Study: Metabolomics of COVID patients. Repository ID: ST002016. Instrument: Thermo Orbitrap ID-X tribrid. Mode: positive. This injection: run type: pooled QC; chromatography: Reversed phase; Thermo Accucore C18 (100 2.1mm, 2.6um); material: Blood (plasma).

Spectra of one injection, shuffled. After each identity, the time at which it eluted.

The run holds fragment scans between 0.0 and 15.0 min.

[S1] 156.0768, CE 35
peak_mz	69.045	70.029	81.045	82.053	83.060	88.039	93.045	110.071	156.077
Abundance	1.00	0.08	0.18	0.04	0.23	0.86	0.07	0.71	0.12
ion	C3H5N2+ loss of C3H5NO2	C3H4NO+ loss of C3H6N2O	C4H5N2+ (*Cn1cccn1)	-	C4H7N2+ (*Cn1cccn1)	C3H6NO2+ loss of C3H4N2	-	C5H8N3+ loss of CH2O2	C6H10N3O2+ precursor
What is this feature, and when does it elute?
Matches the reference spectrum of 3-(1-Pyrazolyl)-alanine. Formula C6H9N3O2, ion [M+H]+, structure c1cnn(CC(N)C(=O)O)c1. tR 1.3 min.

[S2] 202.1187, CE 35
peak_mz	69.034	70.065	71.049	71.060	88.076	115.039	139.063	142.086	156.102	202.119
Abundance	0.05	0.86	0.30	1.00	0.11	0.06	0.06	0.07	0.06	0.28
ion	C4H5O+	C4H8N+	-	C3H7N2+	-	C5H7O3+ loss of C3H9N3	-	-	-	C8H16N3O3+ precursor
Annotation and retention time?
Level 3: C8H15N3O3 | [M+H]+ | 2-Oxo-5-(3,3-dimethylguanidine-1-yl)pentanoic acid or isomer | CN(C)C(=N)NCCCC(=O)C(=O)O. tR 2.2 min.

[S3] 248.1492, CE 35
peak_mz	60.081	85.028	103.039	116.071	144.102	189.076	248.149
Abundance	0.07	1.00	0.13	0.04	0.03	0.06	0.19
ion	C3H10N+	C4H5O2+	C4H7O3+	-	C7H14NO2+	C8H13O5+ loss of C3H9N	C11H22NO5+ precursor
Identity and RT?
[M+H]+ of CAR 4:0;O, C11H21NO5; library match, given at the level the spectrum supports. tR 1.6 min.

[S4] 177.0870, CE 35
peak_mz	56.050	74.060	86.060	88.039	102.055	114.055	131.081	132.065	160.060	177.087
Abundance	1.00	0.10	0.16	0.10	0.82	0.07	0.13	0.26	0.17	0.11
ion	C3H6N+	C3H8NO+	C4H8NO+ loss of C2H5NO3	C3H6NO2+ loss of C3H7NO2	C4H8NO2+ loss of C2H5NO2	C5H8NO2+ loss of CH5NO2	C5H11N2O2+ loss of CH2O2	C5H10NO3+ loss of CH3NO	C6H10NO4+ loss of NH3	C6H13N2O4+ precursor
Annotation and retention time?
Ion C6H13N2O4+, likely [M+H]+ of C6H12N2O4; structure open. tR 1.1 min.
Chance of each structure for C6H12N2O4 [M+H]+: Ethylenediaminediacetic acid, O=C(O)CNCCNCC(=O)O, p=0.55 | 2-[2-aminoethyl(carboxymethyl)amino]acetic acid, NCCN(CC(=O)O)CC(=O)O, p=0.11 | none of these, p=0.34

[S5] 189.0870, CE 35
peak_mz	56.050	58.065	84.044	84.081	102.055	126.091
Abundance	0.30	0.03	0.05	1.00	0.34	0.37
ion	C3H6N+	-	C4H6NO+	C5H10N+	C4H8NO2+ loss of C3H5NO2	-
Identity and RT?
The ion is C7H13N2O4+. tR 1.3 min.

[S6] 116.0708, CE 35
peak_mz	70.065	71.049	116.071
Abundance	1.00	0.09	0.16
ion	C4H8N+ loss of CH2O2	C4H7O+ loss of CH3NO	C5H10NO2+ precursor
Annotation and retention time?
The ion is C5H10NO2+. tR 2.1 min.

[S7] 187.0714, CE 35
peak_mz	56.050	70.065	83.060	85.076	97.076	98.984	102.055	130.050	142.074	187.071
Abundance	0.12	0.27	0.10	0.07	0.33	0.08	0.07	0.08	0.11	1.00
ion	C3H6N+	C4H8N+	C4H7N2+	C4H9N2+	C5H9N2+ loss of C2H2O4	-	C4H8NO2+ loss of C3H3NO2	C5H8NO3+ loss of C2H3NO	-	C7H11N2O4+ precursor
Which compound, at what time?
The ion is C7H11N2O4+. tR 1.6 min.

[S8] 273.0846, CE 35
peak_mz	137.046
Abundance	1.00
ion	C5H5N4O+
Identity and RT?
The ion is C10H9N8O2+. tR 1.8 min.

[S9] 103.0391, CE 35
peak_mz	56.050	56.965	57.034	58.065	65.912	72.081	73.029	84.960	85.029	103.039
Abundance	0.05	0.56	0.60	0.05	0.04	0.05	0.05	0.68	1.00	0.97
ion	-	-	C3H5O+ loss of CH2O2	-	-	-	C3H5O2+ loss of CH2O	-	C4H5O2+ loss of H2O	C4H7O3+ precursor
Identity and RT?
The ion is C4H7O3+. May be an in-source fragment. tR 1.1 min.

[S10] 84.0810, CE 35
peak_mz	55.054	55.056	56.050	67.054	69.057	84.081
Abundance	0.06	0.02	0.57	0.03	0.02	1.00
ion	C4H7+ loss of CH3N	-	C3H6N+ loss of C2H4	C5H7+ loss of NH3	-	C5H10N+ precursor
Annotation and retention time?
The ion is C5H10N+. tR 1.2 min.
Chance of each structure: Prolinol, OCC1CCCN1 as [M+H-H2O]+, p=0.11 | piperidin-3-ol, OC1CCCNC1 as [M+H-H2O]+, p=0.10 | Tetrahydropyridine, C1=CNCCC1 as [M+H]+, p=0.05 | none of these, p=0.74

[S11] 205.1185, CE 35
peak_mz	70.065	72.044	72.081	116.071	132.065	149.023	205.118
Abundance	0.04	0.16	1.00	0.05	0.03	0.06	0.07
ion	-	C3H6NO+	C4H10N+	C5H10NO2+ loss of C3H7NO2	-	-	C8H17N2O4+ precursor
What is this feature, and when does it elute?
Ion C8H17N2O4+, likely [M+H]+ of C8H16N2O4; structure open. Class: Carboxylic acids and derivatives. tR 1.1 min.
Chance of each structure for C8H16N2O4 [M+H]+: 2-[carboxymethyl-[2-(dimethylamino)ethyl]amino]acetic acid, CN(C)CCN(CC(=O)O)CC(=O)O, p=0.14 | none of these, p=0.86

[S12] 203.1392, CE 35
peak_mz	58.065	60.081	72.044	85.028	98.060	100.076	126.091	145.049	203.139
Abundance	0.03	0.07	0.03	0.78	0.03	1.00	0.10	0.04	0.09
ion	-	C3H10N+	-	C4H5O2+	-	C5H10NO+	C7H12NO+ loss of C2H7NO2	-	C9H19N2O3+ precursor
Which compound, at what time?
The ion is C9H19N2O3+. tR 1.4 min.

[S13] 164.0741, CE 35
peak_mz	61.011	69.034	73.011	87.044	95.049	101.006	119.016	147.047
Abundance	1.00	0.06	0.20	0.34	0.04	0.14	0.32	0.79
ion	C2H5S+	C4H5O+ loss of C2H9NOS	C3H5S+ loss of C3H9NO2	C4H7O2+ loss of C2H7NS	C6H7O+ loss of H7NOS	C4H5OS+ loss of C2H9NO	C4H7O2S+ loss of C2H7N	C6H11O2S+ loss of NH3
What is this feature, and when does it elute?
The ion is C6H14NO2S+. tR 2.2 min.

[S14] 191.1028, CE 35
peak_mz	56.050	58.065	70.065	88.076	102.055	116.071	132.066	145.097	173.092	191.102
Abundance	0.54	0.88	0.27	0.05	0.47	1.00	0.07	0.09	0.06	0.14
ion	C3H6N+	C3H8N+	C4H8N+	C4H10NO+	C4H8NO2+ loss of C3H7NO2	C5H10NO2+ loss of C2H5NO2	C5H10NO3+ loss of C2H5NO	C6H13N2O2+ loss of CH2O2	C7H13N2O3+ loss of H2O	C7H15N2O4+ precursor
What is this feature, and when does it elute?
Ion C7H15N2O4+, likely [M+H]+ of C7H14N2O4; structure open. tR 2.1 min.
Chance of each structure for C7H14N2O4 [M+H]+: 2-[2-[carboxymethyl(methyl)amino]ethylamino]acetic acid, CN(CCNCC(=O)O)CC(=O)O (in silico), p=0.11 | CC(NCCNCC(=O)O)C(=O)O (in silico), p=0.06 | none of these, p=0.83

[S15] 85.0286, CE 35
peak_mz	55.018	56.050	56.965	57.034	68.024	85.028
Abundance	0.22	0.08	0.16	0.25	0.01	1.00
ion	C3H3O+ loss of CH2O	-	-	C3H5O+ loss of CO	-	C4H5O2+ precursor
Identity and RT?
The ion is C4H5O2+. tR 1.1 min.

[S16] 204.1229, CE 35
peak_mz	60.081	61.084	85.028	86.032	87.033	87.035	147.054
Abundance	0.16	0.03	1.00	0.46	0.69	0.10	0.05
ion	C3H10N+	-	C4H5O2+	-	-	-	-
What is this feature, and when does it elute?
The ion is C9H18NO4+. tR 1.4 min.

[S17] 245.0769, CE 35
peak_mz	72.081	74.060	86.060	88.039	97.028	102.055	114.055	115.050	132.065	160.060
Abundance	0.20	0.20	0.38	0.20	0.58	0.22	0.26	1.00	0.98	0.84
ion	C4H10N+	C3H8NO+	C4H8NO+	C3H6NO2+	C5H5O2+	C4H8NO2+	C5H8NO2+	C4H7N2O2+	C5H10NO3+	C6H10NO4+ loss of C3H3NO2
Annotation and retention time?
Ion C9H13N2O6+, likely [M+H]+ of C9H12N2O6; structure open. tR 1.4 min.

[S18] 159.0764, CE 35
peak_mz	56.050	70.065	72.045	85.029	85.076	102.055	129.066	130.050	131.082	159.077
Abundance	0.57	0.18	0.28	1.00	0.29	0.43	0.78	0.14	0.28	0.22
ion	C3H6N+	C4H8N+ loss of C2H3NO3	C3H6NO+ loss of C3H5NO2	C4H5O2+ loss of C2H6N2O	C4H9N2+ loss of C2H2O3	C4H8NO2+ loss of C2H3NO	C5H9N2O2+ loss of CH2O	C5H8NO3+ loss of CH3N	C5H11N2O2+ loss of CO	C6H11N2O3+ precursor
What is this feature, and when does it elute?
The ion is C6H11N2O3+. tR 1.9 min.
Chance of each structure for C6H10N2O3 [M+H]+: 2-(2-oxopiperazin-1-yl)acetic acid, O=C(O)CN1CCNCC1=O, p=0.13 | none of these, p=0.87

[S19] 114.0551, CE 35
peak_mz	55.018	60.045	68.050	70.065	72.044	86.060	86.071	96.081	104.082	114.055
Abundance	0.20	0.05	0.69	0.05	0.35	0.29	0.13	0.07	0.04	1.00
ion	C3H3O+ loss of C2H5NO	C2H6NO+ loss of C3H2O	C4H6N+ loss of CH2O2	C4H8N+ loss of CO2	C3H6NO+ loss of C2H2O	C4H8NO+ loss of CO	-	-	-	C5H8NO2+ precursor
Identity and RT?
The ion is C5H8NO2+. May be an in-source fragment. tR 1.8 min.

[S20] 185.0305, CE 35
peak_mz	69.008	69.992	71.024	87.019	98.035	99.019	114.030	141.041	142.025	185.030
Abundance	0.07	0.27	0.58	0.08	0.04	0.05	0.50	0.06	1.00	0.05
ion	C2HN2O+	C2NO2+	C2H3N2O+	C2H3N2O2+ loss of C3H2N2O2	-	C3H3N2O2+ loss of C2H2N2O2	C3H4N3O2+ loss of C2HNO2	C4H5N4O2+ loss of CO2	C4H4N3O3+ loss of HNCO	C5H5N4O4+ precursor
Which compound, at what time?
Ion C5H5N4O4+, likely [M+H]+ of C5H4N4O4; structure open. tR 1.3 min.
Chance of each structure for C5H4N4O4 [M+H]+: 5-Hydroxyisourate, O=C1N=C(O)C2(O)NC(O)=NC2=N1, p=0.36 | 1,3,6,8-Tetraazaspiro[4.4]nonane-2,4,7,9-tetrone, O=C1NC(=O)C2(N1)NC(=O)NC2=O, p=0.22 | 4-hydroxy-3,9-dihydropurine-2,6,8-trione, O=C1N=C2C(=O)NC(=O)NC2(O)N1, p=0.10 | O=C1NC(=O)C23NC(=O)NC2(N1)O3, p=0.07 | 8,8-dihydroxy-3H-purine-2,6-dione, O=c1[nH]c(=O)c2c([nH]1)=NC(O)(O)N=2, p=0.07 | none of these, p=0.18

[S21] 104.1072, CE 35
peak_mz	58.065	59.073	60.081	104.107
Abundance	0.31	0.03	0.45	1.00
ion	C3H8N+ dimethyliminium	-	C3H10N+ protonated trimethylamine	C5H14NO+ precursor
Identity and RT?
[M]+ of C5H14NO: Choline, C[N+](C)(C)CCO. tR 1.0 min.
Chance of each structure for C5H14NO [M]+: Choline, C[N+](C)(C)CCO, p=0.93 | none of these, p=0.07

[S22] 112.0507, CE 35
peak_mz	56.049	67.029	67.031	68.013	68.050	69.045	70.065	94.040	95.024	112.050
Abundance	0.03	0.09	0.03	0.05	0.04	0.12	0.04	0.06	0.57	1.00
ion	-	C3H3N2+ loss of CH3NO	-	C3H2NO+ loss of CH4N2	-	C3H5N2+ loss of HNCO	-	C4H4N3+ loss of H2O	C4H3N2O+ loss of NH3	C4H6N3O+ precursor
Which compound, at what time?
C4H5N3O, seen as [M+H]+. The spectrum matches Cytosine, Nc1ccnc(=O)[nH]1 (MSI level 2). tR 1.5 min.

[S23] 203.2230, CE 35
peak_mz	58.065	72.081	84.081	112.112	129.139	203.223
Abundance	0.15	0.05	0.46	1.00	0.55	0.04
ion	C3H8N+	C4H10N+	C5H10N+	-	C7H17N2+ (*CCCCNCCCN)	C10H27N4+ precursor
Identity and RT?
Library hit: Spermine; C10H26N4; [M+H]+; NCCCNCCCCNCCCN. tR 0.9 min.

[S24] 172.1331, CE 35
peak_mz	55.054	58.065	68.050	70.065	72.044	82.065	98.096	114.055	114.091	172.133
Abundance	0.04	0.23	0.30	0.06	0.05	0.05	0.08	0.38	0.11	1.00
ion	C4H7+	C3H8N+	C4H6N+	C4H8N+	C3H6NO+	C5H8N+ loss of C4H10O2	C6H12N+ loss of C3H6O2	C5H8NO2+ loss of C4H10	C6H12NO+ loss of C3H6O	C9H18NO2+ precursor
Which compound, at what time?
The ion is C9H18NO2+. tR 1.5 min.

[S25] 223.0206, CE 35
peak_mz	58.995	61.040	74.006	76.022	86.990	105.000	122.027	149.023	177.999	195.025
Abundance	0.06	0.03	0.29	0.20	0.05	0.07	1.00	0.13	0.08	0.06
ion	C2H3S+	-	C2H4NS+	C2H6NS+	C3H3OS+	C3H5O2S+	C3H8NO2S+	-	C5H8NO2S2+ loss of CH3NO	C5H11N2O2S2+ loss of CO
Which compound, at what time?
Ion C6H11N2O3S2+, likely [M+H]+ of C6H10N2O3S2; structure open. Class: Carboxylic acids and derivatives. tR 1.7 min.

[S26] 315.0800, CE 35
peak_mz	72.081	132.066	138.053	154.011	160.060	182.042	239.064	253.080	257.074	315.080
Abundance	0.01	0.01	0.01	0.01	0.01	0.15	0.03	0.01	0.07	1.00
ion	C4H10N+	-	C5H9NNaO2+	C4H5NNaO4+	-	C6H9NNaO4+	C8H12N2NaO5+ loss of C2H4O3	-	C8H14N2NaO6+ loss of C2H2O2	C10H16N2NaO8+ precursor
What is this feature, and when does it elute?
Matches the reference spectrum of EDTA. Formula C10H16N2O8, ion [M+Na]+, structure O=C(O)CN(CCN(CC(=O)O)CC(=O)O)CC(=O)O. tR 2.2 min.

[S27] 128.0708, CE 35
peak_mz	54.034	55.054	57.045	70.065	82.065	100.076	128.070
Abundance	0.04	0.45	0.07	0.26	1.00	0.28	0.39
ion	-	C4H7+ loss of C2H3NO2	-	C4H8N+ loss of C2H2O2	C5H8N+ loss of CH2O2	C5H10NO+ loss of CO	C6H10NO2+ precursor
Which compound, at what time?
The ion is C6H10NO2+. tR 1.1 min.

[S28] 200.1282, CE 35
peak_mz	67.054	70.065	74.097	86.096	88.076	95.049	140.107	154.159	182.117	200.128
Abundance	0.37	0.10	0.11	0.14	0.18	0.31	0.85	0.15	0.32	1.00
ion	C5H7+	C4H8N+	C4H12N+	C5H12N+	C4H10NO+	C6H7O+	C8H14NO+ loss of C2H4O2	-	C10H16NO2+ loss of H2O	C10H18NO3+ precursor
Identity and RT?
The ion is C10H18NO3+. tR 1.9 min.

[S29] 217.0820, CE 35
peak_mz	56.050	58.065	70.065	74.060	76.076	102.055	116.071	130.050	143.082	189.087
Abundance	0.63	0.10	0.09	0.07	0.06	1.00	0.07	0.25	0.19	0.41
ion	C3H6N+	C3H8N+	C4H8N+	C3H8NO+	C3H10NO+	C4H8NO2+	C5H10NO2+	C5H8NO3+ loss of C3H5NO2	C6H11N2O2+ loss of C2H2O3	C7H13N2O4+ loss of CO
What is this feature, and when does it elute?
Ion C8H13N2O5+, likely [M+H]+ of C8H12N2O5; structure open. tR 1.5 min.
Chance of each structure: 2-[4-(carboxymethyl)-3-oxopiperazin-1-yl]acetic acid, O=C(O)CN1CCN(CC(=O)O)C(=O)C1 as [M+H]+, p=0.29 | Ethylenediaminetriacetic acid, O=C(O)CNCCN(CC(=O)O)CC(=O)O as [M+H-H2O]+, p=0.18 | none of these, p=0.53

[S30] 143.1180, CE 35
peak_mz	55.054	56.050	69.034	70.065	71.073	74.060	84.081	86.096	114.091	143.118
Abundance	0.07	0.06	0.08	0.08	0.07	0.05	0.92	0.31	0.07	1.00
ion	C4H7+ loss of C3H8N2O	C3H6N+ loss of C4H9NO	C4H5O+ loss of C3H10N2	C4H8N+ loss of C3H7NO	-	C3H8NO+ loss of C4H7N	C5H10N+ loss of C2H5NO	C5H12N+ loss of C2H3NO	C6H12NO+ loss of CH3N	C7H15N2O+ precursor
Identity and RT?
The ion is C7H15N2O+. tR 1.3 min.

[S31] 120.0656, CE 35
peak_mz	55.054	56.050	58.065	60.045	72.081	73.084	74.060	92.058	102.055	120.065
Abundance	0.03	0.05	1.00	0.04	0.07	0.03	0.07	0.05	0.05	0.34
ion	-	C3H6N+ loss of CH2O2 + H2O	C3H8N+ loss of CH2O3	-	-	-	C3H8NO+ loss of CH2O2	-	C4H8NO2+ loss of H2O	C4H10NO3+ precursor
What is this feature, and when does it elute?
The ion is C4H10NO3+. tR 1.1 min.
Chance of each structure for C4H9NO3 [M+H]+: 2-hydroxy-N,N-dimethyl-2-oxoethanamine oxide, C[N+](C)([O-])CC(=O)O (in silico), p=0.07 | 2-[hydroxy(methyl)amino]propanoic acid, CC(C(=O)O)N(C)O (in silico), p=0.04 | none of these, p=0.89

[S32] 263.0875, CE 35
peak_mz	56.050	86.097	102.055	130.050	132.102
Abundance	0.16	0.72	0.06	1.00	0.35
ion	C3H6N+	C5H12N+	C4H8NO2+	C5H8NO3+	C6H14NO2+
What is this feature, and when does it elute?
Ion C9H15N2O7+, likely [M+H]+ of C9H14N2O7; structure open. tR 1.9 min.
